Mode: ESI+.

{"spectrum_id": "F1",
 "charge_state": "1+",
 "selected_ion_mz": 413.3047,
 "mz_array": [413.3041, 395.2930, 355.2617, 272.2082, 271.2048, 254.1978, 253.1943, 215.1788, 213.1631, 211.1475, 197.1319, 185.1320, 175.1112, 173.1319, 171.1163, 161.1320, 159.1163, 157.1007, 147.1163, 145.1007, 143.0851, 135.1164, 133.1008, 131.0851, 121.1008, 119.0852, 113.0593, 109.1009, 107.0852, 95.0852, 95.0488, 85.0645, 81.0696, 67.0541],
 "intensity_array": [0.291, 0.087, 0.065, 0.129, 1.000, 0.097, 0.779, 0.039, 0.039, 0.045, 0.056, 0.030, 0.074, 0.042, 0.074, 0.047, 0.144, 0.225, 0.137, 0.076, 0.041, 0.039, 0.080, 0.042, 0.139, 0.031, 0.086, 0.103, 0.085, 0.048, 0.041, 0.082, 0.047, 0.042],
 "assignment": ["precursor", "C27H39O2+ loss of H2O", "C24H35O2+ loss of C3H6O", "", "C19H27O+", "", "C19H25+", "", "", "C16H19+", "C15H17+", "", "C12H15O+", "C13H17+", "C13H15+", "C12H17+", "C12H15+", "C12H13+", "C11H15+", "C11H13+", "C11H11+", "", "C10H13+", "C10H11+", "", "", "C6H9O2+", "C8H13+", "C8H11+", "C7H11+", "C6H7O+", "C5H9O+", "C6H9+", "C5H7+"]}
Result: The ion is C27H41O3+. Retention time: 378 s.

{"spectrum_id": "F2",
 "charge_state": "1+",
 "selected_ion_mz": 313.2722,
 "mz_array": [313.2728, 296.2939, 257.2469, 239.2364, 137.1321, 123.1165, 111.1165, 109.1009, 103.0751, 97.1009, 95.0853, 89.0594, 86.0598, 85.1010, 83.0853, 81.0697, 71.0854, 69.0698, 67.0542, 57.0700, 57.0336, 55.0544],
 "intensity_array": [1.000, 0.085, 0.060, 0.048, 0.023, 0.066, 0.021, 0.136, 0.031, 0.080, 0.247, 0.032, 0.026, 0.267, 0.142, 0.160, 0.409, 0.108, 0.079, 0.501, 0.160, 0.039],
 "assignment": ["precursor", "", "C16H33O2+ loss of C3H4O", "C16H31O+ loss of C3H6O2", "C10H17+", "C9H15+", "C8H15+", "C8H13+", "C5H11O2+", "C7H13+", "C7H11+", "", "", "C6H13+", "C6H11+", "C6H9+", "C5H11+", "C5H9+", "C5H7+", "C4H9+", "C3H5O+", "C4H7+"]}
Result: The ion is C19H37O3+. Class: Glycerolipids. Possibly formed in the source. Retention time: 379 s.

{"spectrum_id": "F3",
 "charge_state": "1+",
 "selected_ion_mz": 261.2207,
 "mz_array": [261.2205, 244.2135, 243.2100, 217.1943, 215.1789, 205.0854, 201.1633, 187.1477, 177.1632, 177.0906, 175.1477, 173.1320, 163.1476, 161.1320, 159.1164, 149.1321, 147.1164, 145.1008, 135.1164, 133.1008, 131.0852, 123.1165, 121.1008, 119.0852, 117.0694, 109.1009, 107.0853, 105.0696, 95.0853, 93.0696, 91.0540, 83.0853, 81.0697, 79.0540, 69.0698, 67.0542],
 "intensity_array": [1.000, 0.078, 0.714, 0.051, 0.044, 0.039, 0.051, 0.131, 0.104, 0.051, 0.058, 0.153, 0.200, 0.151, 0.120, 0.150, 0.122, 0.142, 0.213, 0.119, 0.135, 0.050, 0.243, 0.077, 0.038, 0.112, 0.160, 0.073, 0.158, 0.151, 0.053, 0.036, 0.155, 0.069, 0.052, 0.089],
 "assignment": ["precursor", "", "C18H27+ loss of H2O", "C16H25+ loss of C2H4O", "C16H23+ loss of C2H6O", "", "C15H21+ loss of C3H8O", "C14H19+ loss of C4H10O", "C13H21+ loss of C5H8O", "", "C13H19+ loss of C5H10O", "C13H17+ loss of C5H12O", "C12H19+ loss of C6H10O", "C12H17+", "C12H15+", "C11H17+", "C11H15+", "C11H13+", "C10H15+", "C10H13+", "C10H11+", "C9H15+", "", "C9H11+", "C9H9+", "C8H13+", "C8H11+", "C8H9+", "C7H11+", "C7H9+", "C7H7+", "C6H11+", "C6H9+", "C6H7+", "C5H9+", "C5H7+"]}
Result: The ion is C18H29O+. Retention time: 381 s.

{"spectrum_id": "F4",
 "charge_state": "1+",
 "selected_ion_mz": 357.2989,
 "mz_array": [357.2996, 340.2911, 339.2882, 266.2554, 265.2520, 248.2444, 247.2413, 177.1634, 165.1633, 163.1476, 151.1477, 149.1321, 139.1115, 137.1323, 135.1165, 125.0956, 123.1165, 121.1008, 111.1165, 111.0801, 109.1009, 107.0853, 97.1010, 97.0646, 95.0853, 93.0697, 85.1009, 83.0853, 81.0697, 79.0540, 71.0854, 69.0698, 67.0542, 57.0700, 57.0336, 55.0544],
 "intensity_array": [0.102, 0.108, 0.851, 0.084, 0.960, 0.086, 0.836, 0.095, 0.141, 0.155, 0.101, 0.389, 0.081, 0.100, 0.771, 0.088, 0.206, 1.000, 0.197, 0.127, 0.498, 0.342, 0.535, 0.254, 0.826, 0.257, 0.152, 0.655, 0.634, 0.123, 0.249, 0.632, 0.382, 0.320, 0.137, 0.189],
 "assignment": ["precursor", "", "C21H39O3+ loss of H2O", "", "C18H33O+ loss of C3H8O3", "", "C18H31+", "C13H21+", "C12H21+", "C12H19+", "C11H19+", "C11H17+", "C9H15O+", "C10H17+", "C10H15+", "C8H13O+", "C9H15+", "", "C8H15+", "C7H11O+", "C8H13+", "C8H11+", "C7H13+", "C6H9O+", "C7H11+", "C7H9+", "C6H13+", "C6H11+", "C6H9+", "C6H7+", "C5H11+", "C5H9+", "C5H7+", "C4H9+", "C3H5O+", "C4H7+"]}
Result: [M+H]+ of MG 18:1, C21H40O4; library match, given at the level the spectrum supports. Retention time: 384 s.

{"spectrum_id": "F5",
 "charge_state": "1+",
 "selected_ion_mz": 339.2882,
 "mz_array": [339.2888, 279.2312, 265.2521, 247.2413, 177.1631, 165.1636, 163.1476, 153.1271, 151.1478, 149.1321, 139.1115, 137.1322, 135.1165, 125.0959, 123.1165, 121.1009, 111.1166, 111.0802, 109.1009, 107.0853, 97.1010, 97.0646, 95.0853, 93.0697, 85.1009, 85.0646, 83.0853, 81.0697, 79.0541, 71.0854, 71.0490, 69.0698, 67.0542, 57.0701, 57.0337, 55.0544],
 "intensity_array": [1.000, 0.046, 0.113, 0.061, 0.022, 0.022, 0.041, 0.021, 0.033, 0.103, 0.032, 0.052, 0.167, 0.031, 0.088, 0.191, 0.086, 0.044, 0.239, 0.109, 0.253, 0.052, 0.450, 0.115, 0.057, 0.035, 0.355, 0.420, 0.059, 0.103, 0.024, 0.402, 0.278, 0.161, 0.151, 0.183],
 "assignment": ["precursor", "C18H31O2+ loss of C3H8O", "C18H33O+ loss of C3H6O2", "C18H31+ loss of C3H8O3", "C13H21+", "C12H21+", "C12H19+", "C10H17O+", "C11H19+", "C11H17+", "C9H15O+", "C10H17+", "C10H15+", "C8H13O+", "C9H15+", "", "C8H15+", "C7H11O+", "C8H13+", "C8H11+", "C7H13+", "C6H9O+", "C7H11+", "C7H9+", "C6H13+", "C5H9O+", "C6H11+", "C6H9+", "C6H7+", "C5H11+", "C4H7O+", "C5H9+", "C5H7+", "C4H9+", "C3H5O+", "C4H7+"]}
Result: The ion is C21H39O3+. Class: Glycerolipids. Retention time: 385 s.

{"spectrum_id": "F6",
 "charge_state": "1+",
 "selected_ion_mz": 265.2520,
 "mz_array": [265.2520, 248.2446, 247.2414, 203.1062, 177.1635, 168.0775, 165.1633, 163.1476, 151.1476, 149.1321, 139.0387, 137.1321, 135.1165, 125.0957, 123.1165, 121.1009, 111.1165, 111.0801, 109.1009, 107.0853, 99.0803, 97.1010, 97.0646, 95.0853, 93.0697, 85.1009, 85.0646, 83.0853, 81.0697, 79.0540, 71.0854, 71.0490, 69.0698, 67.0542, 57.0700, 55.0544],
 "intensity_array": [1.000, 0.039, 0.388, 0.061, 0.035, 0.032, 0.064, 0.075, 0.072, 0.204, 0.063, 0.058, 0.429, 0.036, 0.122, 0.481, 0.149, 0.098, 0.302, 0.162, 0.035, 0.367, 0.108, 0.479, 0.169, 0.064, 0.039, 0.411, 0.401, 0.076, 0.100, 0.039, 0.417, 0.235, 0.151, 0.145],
 "assignment": ["precursor", "", "C18H31+ loss of H2O", "", "C13H21+ loss of C5H12O", "", "C12H21+", "C12H19+", "C11H19+", "C11H17+", "", "C10H17+", "C10H15+", "C8H13O+", "C9H15+", "", "C8H15+", "C7H11O+", "C8H13+", "C8H11+", "C6H11O+", "C7H13+", "C6H9O+", "C7H11+", "C7H9+", "C6H13+", "C5H9O+", "C6H11+", "C6H9+", "C6H7+", "C5H11+", "C4H7O+", "C5H9+", "C5H7+", "C4H9+", "C4H7+"]}
Result: The ion is C18H33O+. Class: Fatty Acyls. Retention time: 385 s.

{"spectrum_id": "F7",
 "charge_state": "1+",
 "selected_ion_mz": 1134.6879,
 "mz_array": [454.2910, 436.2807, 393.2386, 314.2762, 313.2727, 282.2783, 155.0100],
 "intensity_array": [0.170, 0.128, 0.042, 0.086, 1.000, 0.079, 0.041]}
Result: No confident match or formula. Retention time: 386 s.

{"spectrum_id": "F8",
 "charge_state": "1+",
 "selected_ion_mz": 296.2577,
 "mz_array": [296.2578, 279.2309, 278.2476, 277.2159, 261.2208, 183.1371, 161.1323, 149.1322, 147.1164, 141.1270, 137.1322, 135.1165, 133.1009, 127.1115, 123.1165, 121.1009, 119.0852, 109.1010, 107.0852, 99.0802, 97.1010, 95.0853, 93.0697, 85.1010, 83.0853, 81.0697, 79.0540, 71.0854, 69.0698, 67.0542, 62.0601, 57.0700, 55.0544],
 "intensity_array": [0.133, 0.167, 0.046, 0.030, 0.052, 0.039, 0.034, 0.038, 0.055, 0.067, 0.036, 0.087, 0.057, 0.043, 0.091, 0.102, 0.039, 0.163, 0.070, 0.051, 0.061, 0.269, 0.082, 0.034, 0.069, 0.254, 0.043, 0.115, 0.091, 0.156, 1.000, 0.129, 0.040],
 "assignment": ["precursor", "C18H31O2+ loss of NH3", "C18H32NO+ loss of H2O", "", "C18H29O+ loss of H2O + NH3", "", "", "", "C11H15+", "C9H17O+", "", "C10H15+", "C10H13+", "C8H15O+", "C9H15+", "", "", "C8H13+", "C8H11+", "C6H11O+", "C7H13+", "C7H11+", "C7H9+", "", "C6H11+", "C6H9+", "C6H7+", "C5H11+", "C5H9+", "C5H7+", "C2H8NO+", "C4H9+", "C4H7+"]}
Result: Level 3: NAE 16:2 | C18H33NO2 | [M+H]+. Retention time: 388 s.

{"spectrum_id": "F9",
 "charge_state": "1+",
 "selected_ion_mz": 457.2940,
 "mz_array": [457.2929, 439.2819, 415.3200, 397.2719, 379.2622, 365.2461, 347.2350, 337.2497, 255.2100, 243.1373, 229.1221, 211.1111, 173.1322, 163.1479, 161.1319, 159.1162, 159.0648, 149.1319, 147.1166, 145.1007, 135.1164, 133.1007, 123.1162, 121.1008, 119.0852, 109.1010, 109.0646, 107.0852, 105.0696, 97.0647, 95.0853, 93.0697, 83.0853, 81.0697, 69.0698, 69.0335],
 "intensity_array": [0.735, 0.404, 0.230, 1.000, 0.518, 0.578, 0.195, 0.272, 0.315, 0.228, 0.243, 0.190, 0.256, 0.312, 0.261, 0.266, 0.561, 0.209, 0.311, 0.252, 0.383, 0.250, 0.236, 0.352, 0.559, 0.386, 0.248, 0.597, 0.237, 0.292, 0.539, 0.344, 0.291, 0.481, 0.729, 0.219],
 "assignment": ["precursor", "C28H39O4+ loss of H2O", "", "C26H37O3+ loss of C2H4O2", "C26H35O2+ loss of C2H6O3", "C25H33O2+ loss of C3H8O3", "C25H31O+", "", "C19H27+", "C16H19O2+", "C15H17O2+", "C15H15O+", "C13H17+", "C12H19+", "C12H17+", "C12H15+", "C7H11O4+", "C11H17+", "C11H15+", "C11H13+", "C10H15+", "C10H13+", "C9H15+", "", "C9H11+", "C8H13+", "C7H9O+", "C8H11+", "C8H9+", "C6H9O+", "C7H11+", "C7H9+", "C6H11+", "C6H9+", "C5H9+", "C4H5O+"]}
Result: Tentative composition C28H41O5+. Retention time: 391 s.

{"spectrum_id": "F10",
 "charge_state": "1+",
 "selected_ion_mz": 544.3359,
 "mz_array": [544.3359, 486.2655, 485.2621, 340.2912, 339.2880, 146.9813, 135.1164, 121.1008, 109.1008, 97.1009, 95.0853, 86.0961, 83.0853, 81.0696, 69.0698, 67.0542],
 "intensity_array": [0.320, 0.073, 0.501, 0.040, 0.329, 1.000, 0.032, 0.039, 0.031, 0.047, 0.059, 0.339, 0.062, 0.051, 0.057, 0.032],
 "assignment": ["precursor", "", "C23H43NaO7P+ loss of C3H9N", "", "C21H39O3+", "C2H5NaO4P+", "", "", "", "C7H13+", "C7H11+", "C5H12N+", "C6H11+", "C6H9+", "C5H9+", ""]}
Result: [M+Na]+ of LPC 18:1, C26H52NO7P. Retention time: 391 s.

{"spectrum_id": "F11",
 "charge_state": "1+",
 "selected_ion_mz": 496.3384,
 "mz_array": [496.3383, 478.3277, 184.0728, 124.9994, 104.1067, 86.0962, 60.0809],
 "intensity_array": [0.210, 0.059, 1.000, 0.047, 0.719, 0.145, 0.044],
 "assignment": ["precursor", "C24H49NO6P+ loss of H2O", "C5H15NO4P+", "C2H6O4P+", "C5H14NO+", "C5H12N+", "C3H10N+"]}
Result: Fragments are those of a lysophosphatidylcholine. Mass fits LPC 16:0, C24H50NO7P, as [M+H]+. Retention time: 391 s.

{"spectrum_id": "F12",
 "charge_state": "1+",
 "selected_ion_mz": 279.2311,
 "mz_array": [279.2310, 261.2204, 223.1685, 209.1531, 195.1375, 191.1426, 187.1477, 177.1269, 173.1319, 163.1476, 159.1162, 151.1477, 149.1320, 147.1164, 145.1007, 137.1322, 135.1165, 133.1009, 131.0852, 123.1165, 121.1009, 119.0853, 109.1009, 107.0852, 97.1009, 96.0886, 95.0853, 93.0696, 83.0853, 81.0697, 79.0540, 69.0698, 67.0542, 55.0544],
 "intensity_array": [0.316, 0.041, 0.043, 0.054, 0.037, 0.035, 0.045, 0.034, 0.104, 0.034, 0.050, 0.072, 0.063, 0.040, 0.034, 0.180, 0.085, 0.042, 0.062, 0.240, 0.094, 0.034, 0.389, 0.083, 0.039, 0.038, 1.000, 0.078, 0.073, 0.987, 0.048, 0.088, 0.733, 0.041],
 "assignment": ["precursor", "C18H29O+ loss of H2O", "C14H23O2+ loss of C4H8", "C13H21O2+ loss of C5H10", "", "", "", "", "", "", "", "C11H19+", "C11H17+", "C11H15+", "", "C10H17+", "C10H15+", "C10H13+", "C10H11+", "C9H15+", "", "", "C8H13+", "C8H11+", "", "", "C7H11+", "C7H9+", "C6H11+", "C6H9+", "C6H7+", "C5H9+", "C5H7+", "C4H7+"]}
Result: The ion is C18H31O2+. Class: Fatty Acyls. Retention time: 391 s.

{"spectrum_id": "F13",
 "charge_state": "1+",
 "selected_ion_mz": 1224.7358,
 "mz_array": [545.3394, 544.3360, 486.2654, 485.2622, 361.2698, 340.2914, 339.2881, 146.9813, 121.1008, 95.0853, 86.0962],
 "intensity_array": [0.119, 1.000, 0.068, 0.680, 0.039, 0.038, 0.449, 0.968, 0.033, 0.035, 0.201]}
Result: No annotation. Retention time: 392 s.

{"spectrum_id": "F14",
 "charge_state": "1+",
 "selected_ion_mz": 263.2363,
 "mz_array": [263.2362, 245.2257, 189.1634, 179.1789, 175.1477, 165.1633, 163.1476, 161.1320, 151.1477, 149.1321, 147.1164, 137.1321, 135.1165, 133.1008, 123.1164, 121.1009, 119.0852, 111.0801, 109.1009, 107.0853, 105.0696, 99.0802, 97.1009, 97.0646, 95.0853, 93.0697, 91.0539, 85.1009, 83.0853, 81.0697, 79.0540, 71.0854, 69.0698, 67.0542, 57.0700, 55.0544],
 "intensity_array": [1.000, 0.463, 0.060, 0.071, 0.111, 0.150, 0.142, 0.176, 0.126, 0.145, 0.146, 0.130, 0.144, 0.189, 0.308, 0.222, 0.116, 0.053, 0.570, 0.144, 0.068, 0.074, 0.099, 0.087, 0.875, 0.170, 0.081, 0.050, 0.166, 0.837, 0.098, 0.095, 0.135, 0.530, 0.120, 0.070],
 "assignment": ["precursor", "C18H29+ loss of H2O", "C14H21+ loss of C4H10O", "C13H23+ loss of C5H8O", "C13H19+ loss of C5H12O", "C12H21+ loss of C6H10O", "C12H19+", "C12H17+", "C11H19+", "C11H17+", "C11H15+", "C10H17+", "C10H15+", "C10H13+", "C9H15+", "", "C9H11+", "C7H11O+", "C8H13+", "C8H11+", "C8H9+", "C6H11O+", "C7H13+", "C6H9O+", "C7H11+", "C7H9+", "C7H7+", "C6H13+", "C6H11+", "C6H9+", "C6H7+", "C5H11+", "C5H9+", "C5H7+", "C4H9+", "C4H7+"]}
Result: The ion is C18H31O+. Retention time: 392 s.

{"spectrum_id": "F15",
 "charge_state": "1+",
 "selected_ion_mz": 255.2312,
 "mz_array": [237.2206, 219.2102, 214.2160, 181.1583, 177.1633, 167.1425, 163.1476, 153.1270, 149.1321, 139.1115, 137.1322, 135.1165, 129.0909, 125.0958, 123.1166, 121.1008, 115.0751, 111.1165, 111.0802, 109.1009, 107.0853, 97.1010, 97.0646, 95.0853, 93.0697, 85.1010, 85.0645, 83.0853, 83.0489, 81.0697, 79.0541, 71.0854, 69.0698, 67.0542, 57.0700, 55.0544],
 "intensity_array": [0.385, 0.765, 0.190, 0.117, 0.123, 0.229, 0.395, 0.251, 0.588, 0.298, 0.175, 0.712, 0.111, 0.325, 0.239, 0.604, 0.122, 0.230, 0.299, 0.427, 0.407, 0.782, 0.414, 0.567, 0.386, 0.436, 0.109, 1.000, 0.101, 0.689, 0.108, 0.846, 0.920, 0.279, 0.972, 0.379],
 "assignment": ["C16H29O+ loss of H2O", "C16H27+ loss of 2 H2O", "", "C12H21O+ loss of C4H10O", "C13H21+ loss of C3H10O2", "C11H19O+ loss of C5H12O", "", "C10H17O+", "", "C9H15O+", "C10H17+", "C10H15+", "C7H13O2+", "C8H13O+", "C9H15+", "", "C6H11O2+", "C8H15+", "C7H11O+", "C8H13+", "C8H11+", "C7H13+", "C6H9O+", "C7H11+", "C7H9+", "C6H13+", "C5H9O+", "C6H11+", "C5H7O+", "C6H9+", "C6H7+", "C5H11+", "C5H9+", "C5H7+", "C4H9+", "C4H7+"]}
Result: The ion is C16H31O2+. Class: Fatty Acyls. Retention time: 395 s.

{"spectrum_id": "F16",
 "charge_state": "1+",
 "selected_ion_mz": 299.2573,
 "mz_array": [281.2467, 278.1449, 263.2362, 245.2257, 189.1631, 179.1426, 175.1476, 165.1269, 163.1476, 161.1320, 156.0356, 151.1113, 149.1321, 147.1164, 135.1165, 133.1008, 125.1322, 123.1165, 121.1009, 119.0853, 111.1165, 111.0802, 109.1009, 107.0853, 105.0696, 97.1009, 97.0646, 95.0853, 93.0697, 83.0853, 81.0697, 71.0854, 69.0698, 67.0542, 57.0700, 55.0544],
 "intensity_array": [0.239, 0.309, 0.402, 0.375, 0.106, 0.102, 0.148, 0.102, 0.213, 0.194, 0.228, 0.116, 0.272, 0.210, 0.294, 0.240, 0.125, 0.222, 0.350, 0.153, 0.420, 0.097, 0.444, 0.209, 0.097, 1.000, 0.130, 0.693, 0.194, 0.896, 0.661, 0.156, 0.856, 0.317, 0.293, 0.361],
 "assignment": ["C18H33O2+ loss of H2O", "", "C18H31O+ loss of 2 H2O", "C18H29+ loss of 3 H2O", "", "", "", "", "C12H19+", "C12H17+", "", "C10H15O+", "C11H17+", "C11H15+", "C10H15+", "C10H13+", "C9H17+", "C9H15+", "", "C9H11+", "C8H15+", "C7H11O+", "C8H13+", "C8H11+", "C8H9+", "C7H13+", "C6H9O+", "C7H11+", "C7H9+", "C6H11+", "C6H9+", "C5H11+", "C5H9+", "C5H7+", "C4H9+", "C4H7+"]}
Result: The ion is C18H35O3+. Retention time: 398 s.

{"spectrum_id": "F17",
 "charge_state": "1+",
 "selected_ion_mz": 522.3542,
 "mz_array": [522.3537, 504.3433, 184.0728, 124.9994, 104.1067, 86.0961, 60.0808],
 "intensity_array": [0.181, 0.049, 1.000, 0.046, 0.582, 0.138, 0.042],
 "assignment": ["precursor", "C26H51NO6P+ loss of H2O", "C5H15NO4P+", "C2H6O4P+", "C5H14NO+", "C5H12N+", "C3H10N+"]}
Result: Fragments are those of a lysophosphatidylcholine. Mass fits LPC 18:1, C26H52NO7P, as [M+H]+. Retention time: 399 s.

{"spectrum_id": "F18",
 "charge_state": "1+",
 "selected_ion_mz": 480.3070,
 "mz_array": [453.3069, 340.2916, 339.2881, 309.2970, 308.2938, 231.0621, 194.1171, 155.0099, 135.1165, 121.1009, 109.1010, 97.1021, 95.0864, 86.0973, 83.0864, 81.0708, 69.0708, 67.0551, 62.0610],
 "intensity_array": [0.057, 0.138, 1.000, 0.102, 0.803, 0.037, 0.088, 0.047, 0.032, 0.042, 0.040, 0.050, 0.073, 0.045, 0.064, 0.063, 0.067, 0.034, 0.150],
 "assignment": ["", "", "C21H39O3+", "", "C20H38NO+", "", "C11H16NO2+", "C3H8O5P+", "", "", "C8H13+", "", "", "", "", "", "", "", ""]}
Result: [M+H]+ of LPE 18:1, C23H46NO7P (rule-based lipid annotation). Retention time: 399 s.

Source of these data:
Organism or sample type: Alternaria
Mass spectrometer: Q Exactive
Run details: method: C18 reverse phase, positive ESI, Q Exactive; material: fungal culture extract; time: 3 weeks; extract: ethyl acetate
Data set: Chemical and Genetic Fungal Diversity
